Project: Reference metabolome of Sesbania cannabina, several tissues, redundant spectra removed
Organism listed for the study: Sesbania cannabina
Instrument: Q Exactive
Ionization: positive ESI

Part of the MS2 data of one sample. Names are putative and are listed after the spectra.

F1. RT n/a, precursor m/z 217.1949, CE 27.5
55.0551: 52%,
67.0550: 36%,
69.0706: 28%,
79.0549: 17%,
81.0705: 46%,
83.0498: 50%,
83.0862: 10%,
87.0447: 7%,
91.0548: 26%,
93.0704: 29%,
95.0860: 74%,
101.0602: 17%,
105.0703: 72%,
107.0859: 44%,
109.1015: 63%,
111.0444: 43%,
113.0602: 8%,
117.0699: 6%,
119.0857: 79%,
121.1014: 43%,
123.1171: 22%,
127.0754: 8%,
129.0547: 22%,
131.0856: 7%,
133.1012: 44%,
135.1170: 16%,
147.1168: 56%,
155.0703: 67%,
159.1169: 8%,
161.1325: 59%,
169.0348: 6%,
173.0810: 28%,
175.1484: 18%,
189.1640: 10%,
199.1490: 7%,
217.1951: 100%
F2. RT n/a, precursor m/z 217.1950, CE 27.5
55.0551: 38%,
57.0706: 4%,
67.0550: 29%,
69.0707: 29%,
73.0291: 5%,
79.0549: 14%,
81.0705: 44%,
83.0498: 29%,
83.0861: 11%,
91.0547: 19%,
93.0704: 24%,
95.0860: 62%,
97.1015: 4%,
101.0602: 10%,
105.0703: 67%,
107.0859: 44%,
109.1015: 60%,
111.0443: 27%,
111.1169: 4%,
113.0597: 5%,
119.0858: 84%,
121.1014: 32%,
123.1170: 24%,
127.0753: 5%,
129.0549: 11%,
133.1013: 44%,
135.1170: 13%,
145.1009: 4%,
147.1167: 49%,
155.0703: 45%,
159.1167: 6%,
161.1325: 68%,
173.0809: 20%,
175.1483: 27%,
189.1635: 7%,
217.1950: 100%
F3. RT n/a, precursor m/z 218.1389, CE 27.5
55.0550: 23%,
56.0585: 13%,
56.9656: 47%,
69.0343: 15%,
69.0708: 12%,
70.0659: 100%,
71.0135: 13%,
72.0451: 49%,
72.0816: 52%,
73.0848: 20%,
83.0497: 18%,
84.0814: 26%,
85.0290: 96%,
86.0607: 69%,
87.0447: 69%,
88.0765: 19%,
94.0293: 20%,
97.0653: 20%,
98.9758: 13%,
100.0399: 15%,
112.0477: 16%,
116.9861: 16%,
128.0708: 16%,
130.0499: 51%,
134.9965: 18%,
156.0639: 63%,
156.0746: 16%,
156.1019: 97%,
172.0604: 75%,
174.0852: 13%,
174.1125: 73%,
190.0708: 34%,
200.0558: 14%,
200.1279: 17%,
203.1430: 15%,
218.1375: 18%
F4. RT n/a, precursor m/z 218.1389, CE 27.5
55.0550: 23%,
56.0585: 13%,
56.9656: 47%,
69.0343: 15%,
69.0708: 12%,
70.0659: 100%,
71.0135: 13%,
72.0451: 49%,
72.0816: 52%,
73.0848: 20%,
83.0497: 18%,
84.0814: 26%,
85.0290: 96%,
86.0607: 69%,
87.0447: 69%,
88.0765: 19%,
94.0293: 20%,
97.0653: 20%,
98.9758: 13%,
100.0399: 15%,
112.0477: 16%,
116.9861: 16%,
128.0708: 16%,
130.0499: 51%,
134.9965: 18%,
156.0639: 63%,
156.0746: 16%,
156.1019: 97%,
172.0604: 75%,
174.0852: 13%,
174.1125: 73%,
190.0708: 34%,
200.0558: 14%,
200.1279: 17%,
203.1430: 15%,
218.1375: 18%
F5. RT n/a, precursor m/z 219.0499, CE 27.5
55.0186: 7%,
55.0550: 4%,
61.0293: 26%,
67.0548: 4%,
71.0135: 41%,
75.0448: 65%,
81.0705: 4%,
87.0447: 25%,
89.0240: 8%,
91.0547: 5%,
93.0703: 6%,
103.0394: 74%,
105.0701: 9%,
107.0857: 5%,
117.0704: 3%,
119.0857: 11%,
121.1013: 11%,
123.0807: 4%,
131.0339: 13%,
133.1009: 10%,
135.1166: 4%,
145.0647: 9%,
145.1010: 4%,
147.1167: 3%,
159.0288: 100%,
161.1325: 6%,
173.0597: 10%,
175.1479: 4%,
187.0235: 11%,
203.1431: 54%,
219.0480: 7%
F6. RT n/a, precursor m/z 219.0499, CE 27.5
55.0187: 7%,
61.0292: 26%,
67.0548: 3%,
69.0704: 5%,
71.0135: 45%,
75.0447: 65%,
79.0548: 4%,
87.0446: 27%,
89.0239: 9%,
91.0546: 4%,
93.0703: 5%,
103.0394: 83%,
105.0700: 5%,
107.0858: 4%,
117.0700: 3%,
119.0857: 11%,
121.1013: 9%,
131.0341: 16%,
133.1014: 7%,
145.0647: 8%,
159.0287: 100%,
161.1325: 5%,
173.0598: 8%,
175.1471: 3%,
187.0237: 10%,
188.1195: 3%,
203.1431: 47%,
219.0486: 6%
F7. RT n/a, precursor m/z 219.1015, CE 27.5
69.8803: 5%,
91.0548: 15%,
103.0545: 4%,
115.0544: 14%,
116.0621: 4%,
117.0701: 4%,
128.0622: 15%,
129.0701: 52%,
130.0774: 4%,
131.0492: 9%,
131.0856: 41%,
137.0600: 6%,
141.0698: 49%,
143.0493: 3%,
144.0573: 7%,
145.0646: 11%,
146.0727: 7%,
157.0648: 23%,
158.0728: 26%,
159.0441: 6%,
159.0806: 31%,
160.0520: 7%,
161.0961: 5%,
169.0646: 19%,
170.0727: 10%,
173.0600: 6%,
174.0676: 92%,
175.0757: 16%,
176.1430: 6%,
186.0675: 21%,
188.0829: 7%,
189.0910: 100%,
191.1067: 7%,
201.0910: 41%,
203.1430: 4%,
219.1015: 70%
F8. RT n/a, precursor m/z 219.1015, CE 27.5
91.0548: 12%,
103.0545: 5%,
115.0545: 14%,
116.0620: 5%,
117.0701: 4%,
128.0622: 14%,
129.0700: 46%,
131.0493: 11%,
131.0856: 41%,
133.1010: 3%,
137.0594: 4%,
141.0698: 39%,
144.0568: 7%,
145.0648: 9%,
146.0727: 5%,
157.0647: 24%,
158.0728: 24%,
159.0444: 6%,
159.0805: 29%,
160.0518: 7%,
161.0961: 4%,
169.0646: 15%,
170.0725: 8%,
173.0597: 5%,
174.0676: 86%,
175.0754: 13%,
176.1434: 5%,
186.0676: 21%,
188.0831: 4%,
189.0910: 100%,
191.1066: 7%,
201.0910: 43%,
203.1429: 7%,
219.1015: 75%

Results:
F1 (217.1949): Composition C16H25+; not identified further.
Assigned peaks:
m/z 55.0551 C4H7+
m/z 67.0550 C5H7+
m/z 69.0706 C5H9+
m/z 79.0549 C6H7+
m/z 81.0705 C6H9+
m/z 83.0862 C6H11+
m/z 91.0548 C7H7+
m/z 93.0704 C7H9+
m/z 95.0860 C7H11+
m/z 105.0703 C8H9+
m/z 107.0859 C8H11+
m/z 109.1015 C8H13+
m/z 117.0699 C9H9+
m/z 119.0857 C9H11+
m/z 121.1014 C9H13+
m/z 123.1171 C9H15+
m/z 131.0856 C10H11+
m/z 133.1012 C10H13+
m/z 135.1170 C10H15+
m/z 147.1168 C11H15+
m/z 159.1169 C12H15+
m/z 161.1325 C12H17+
m/z 175.1484 C13H19+
m/z 189.1640 C14H21+
m/z 217.1951 precursor
F2 (217.1950): Composition C16H25+; not identified further.
Assigned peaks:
m/z 55.0551 C4H7+
m/z 57.0706 C4H9+
m/z 67.0550 C5H7+
m/z 69.0707 C5H9+
m/z 79.0549 C6H7+
m/z 81.0705 C6H9+
m/z 83.0861 C6H11+
m/z 91.0547 C7H7+
m/z 93.0704 C7H9+
m/z 95.0860 C7H11+
m/z 97.1015 C7H13+
m/z 105.0703 C8H9+
m/z 107.0859 C8H11+
m/z 109.1015 C8H13+
m/z 111.1169 C8H15+
m/z 119.0858 C9H11+
m/z 121.1014 C9H13+
m/z 123.1170 C9H15+
m/z 133.1013 C10H13+
m/z 135.1170 C10H15+
m/z 145.1009 C11H13+
m/z 147.1167 C11H15+
m/z 159.1167 C12H15+
m/z 161.1325 C12H17+
m/z 175.1483 C13H19+
m/z 189.1635 C14H21+
m/z 217.1950 precursor
F3 (218.1389): Composition C10H20NO4+; not identified further.
Assigned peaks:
m/z 55.0550 C4H7+
m/z 69.0343 C4H5O+
m/z 69.0708 C5H9+
m/z 70.0659 C4H8N+
m/z 71.0135 C3H3O2+
m/z 72.0451 C3H6NO+
m/z 72.0816 C4H10N+
m/z 83.0497 C5H7O+
m/z 84.0814 C5H10N+
m/z 85.0290 C4H5O2+
m/z 86.0607 C4H8NO+
m/z 87.0447 C4H7O2+
m/z 88.0765 C4H10NO+
m/z 94.0293 C5H4NO+
m/z 97.0653 C6H9O+
m/z 100.0399 C4H6NO2+
m/z 128.0708 C6H10NO2+
m/z 130.0499 C5H8NO3+
m/z 156.1019 C8H14NO2+
m/z 174.1125 C8H16NO3+
m/z 200.1279 C10H18NO3+
m/z 218.1375 precursor
F4 (218.1389): Composition C10H20NO4+; not identified further.
Assigned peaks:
m/z 55.0550 C4H7+
m/z 69.0343 C4H5O+
m/z 69.0708 C5H9+
m/z 70.0659 C4H8N+
m/z 71.0135 C3H3O2+
m/z 72.0451 C3H6NO+
m/z 72.0816 C4H10N+
m/z 83.0497 C5H7O+
m/z 84.0814 C5H10N+
m/z 85.0290 C4H5O2+
m/z 86.0607 C4H8NO+
m/z 87.0447 C4H7O2+
m/z 88.0765 C4H10NO+
m/z 94.0293 C5H4NO+
m/z 97.0653 C6H9O+
m/z 100.0399 C4H6NO2+
m/z 128.0708 C6H10NO2+
m/z 130.0499 C5H8NO3+
m/z 156.1019 C8H14NO2+
m/z 174.1125 C8H16NO3+
m/z 200.1279 C10H18NO3+
m/z 218.1375 precursor
F5 (219.0499): Likely formula C8H10O7 ([M+H]+, ion C8H11O7+).
Assigned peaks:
m/z 55.0186 C3H3O+
m/z 61.0293 C2H5O2+
m/z 71.0135 C3H3O2+
m/z 75.0448 C3H7O2+
m/z 87.0447 C4H7O2+
m/z 89.0240 C3H5O3+
m/z 103.0394 C4H7O3+
m/z 131.0339 C5H7O4+
m/z 159.0288 C6H7O5+
m/z 187.0235 C7H7O6+
m/z 219.0480 precursor
F6 (219.0499): Likely formula C8H10O7 ([M+H]+, ion C8H11O7+).
Assigned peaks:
m/z 55.0187 C3H3O+
m/z 61.0292 C2H5O2+
m/z 69.0704 C5H9+
m/z 71.0135 C3H3O2+
m/z 75.0447 C3H7O2+
m/z 87.0446 C4H7O2+
m/z 89.0239 C3H5O3+
m/z 103.0394 C4H7O3+
m/z 131.0341 C5H7O4+
m/z 159.0287 C6H7O5+
m/z 187.0237 C7H7O6+
m/z 219.0486 precursor
F7 (219.1015): Composition C13H15O3+; not identified further.
Assigned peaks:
m/z 91.0548 C7H7+
m/z 115.0544 C9H7+
m/z 117.0701 C9H9+
m/z 128.0622 C10H8+•
m/z 129.0701 C10H9+
m/z 131.0492 C9H7O+
m/z 131.0856 C10H11+
m/z 137.0600 C8H9O2+
m/z 141.0698 C11H9+
m/z 145.0646 C10H9O+
m/z 157.0648 C11H9O+
m/z 158.0728 C11H10O+•
m/z 159.0441 C10H7O2+
m/z 159.0806 C11H11O+
m/z 161.0961 C11H13O+
m/z 169.0646 C12H9O+
m/z 173.0600 C11H9O2+
m/z 174.0676 C11H10O2+•
m/z 175.0757 C11H11O2+
m/z 186.0675 C12H10O2+•
m/z 189.0910 C12H13O2+
m/z 191.1067 C12H15O2+
m/z 201.0910 C13H13O2+
m/z 219.1015 precursor
F8 (219.1015): Composition C13H15O3+; not identified further.
Assigned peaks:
m/z 91.0548 C7H7+
m/z 103.0545 C8H7+
m/z 115.0545 C9H7+
m/z 117.0701 C9H9+
m/z 128.0622 C10H8+•
m/z 129.0700 C10H9+
m/z 131.0493 C9H7O+
m/z 131.0856 C10H11+
m/z 137.0594 C8H9O2+
m/z 141.0698 C11H9+
m/z 145.0648 C10H9O+
m/z 157.0647 C11H9O+
m/z 158.0728 C11H10O+•
m/z 159.0444 C10H7O2+
m/z 159.0805 C11H11O+
m/z 169.0646 C12H9O+
m/z 173.0597 C11H9O2+
m/z 174.0676 C11H10O2+•
m/z 175.0754 C11H11O2+
m/z 186.0676 C12H10O2+•
m/z 189.0910 C12H13O2+
m/z 191.1066 C12H15O2+
m/z 201.0910 C13H13O2+
m/z 219.1015 precursor
